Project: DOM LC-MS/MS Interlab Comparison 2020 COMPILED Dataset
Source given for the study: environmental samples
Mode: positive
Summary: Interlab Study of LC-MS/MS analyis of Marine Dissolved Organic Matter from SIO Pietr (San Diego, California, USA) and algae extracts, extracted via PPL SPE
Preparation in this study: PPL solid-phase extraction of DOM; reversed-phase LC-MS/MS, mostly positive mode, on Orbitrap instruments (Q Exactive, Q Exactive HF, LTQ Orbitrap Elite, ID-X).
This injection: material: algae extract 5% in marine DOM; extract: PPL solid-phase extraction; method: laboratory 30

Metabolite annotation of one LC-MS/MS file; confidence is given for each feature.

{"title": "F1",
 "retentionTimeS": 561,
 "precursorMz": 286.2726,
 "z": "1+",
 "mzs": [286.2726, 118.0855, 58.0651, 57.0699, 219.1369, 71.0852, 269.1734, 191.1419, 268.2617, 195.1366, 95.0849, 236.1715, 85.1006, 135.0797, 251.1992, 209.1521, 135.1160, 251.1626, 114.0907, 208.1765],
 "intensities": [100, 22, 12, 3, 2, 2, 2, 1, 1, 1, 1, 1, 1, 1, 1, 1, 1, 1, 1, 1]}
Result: Composition C17H36NO2+; not identified further. (p = 1.00).
Chance of each structure for C17H36NO2 [M]+: 2-carboxyethyl-dodecyl-dimethylazanium, CCCCCCCCCCCC[N+](C)(C)CCC(=O)O: 0.37; none of these: 0.63

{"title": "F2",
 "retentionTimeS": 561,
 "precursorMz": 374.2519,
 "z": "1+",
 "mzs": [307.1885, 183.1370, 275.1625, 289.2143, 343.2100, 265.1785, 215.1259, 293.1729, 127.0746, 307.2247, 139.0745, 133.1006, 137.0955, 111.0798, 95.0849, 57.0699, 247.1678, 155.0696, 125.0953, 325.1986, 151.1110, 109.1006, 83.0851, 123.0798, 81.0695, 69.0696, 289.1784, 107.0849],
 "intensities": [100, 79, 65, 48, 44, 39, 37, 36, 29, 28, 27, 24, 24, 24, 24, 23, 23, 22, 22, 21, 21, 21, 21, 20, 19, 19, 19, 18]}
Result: Likely formula C19H32O6 ([M+NH4]+, ion C19H36NO6+). (p = 0.96)

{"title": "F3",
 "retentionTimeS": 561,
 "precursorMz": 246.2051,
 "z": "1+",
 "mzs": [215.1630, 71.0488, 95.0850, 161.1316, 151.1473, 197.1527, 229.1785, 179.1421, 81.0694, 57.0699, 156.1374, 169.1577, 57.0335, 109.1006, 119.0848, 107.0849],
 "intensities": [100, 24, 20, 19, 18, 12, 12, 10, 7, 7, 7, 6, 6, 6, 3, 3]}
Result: Composition C13H28NO3+; not identified further. (p = 1.00)

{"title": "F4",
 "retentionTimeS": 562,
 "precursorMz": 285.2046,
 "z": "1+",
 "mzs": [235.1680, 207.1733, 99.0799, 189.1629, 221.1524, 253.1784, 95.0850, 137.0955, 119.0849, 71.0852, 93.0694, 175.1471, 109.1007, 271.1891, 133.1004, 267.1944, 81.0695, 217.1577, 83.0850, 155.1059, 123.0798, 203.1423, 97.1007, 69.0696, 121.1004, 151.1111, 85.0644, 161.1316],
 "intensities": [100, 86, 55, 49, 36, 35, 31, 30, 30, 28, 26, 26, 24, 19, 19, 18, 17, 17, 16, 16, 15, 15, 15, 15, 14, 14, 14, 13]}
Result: Likely formula C16H28O4 ([M+H]+, ion C16H29O4+). (p = 0.85)

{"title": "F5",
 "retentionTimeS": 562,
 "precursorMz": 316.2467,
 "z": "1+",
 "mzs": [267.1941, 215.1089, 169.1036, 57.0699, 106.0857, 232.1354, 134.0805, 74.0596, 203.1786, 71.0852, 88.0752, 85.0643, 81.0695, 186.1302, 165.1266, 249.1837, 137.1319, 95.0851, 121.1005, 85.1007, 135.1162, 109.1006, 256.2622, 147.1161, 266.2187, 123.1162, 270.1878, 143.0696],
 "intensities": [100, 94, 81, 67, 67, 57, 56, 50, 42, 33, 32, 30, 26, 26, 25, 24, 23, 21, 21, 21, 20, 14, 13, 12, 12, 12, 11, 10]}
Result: Composition C17H34NO4+; not identified further. (p = 0.97)
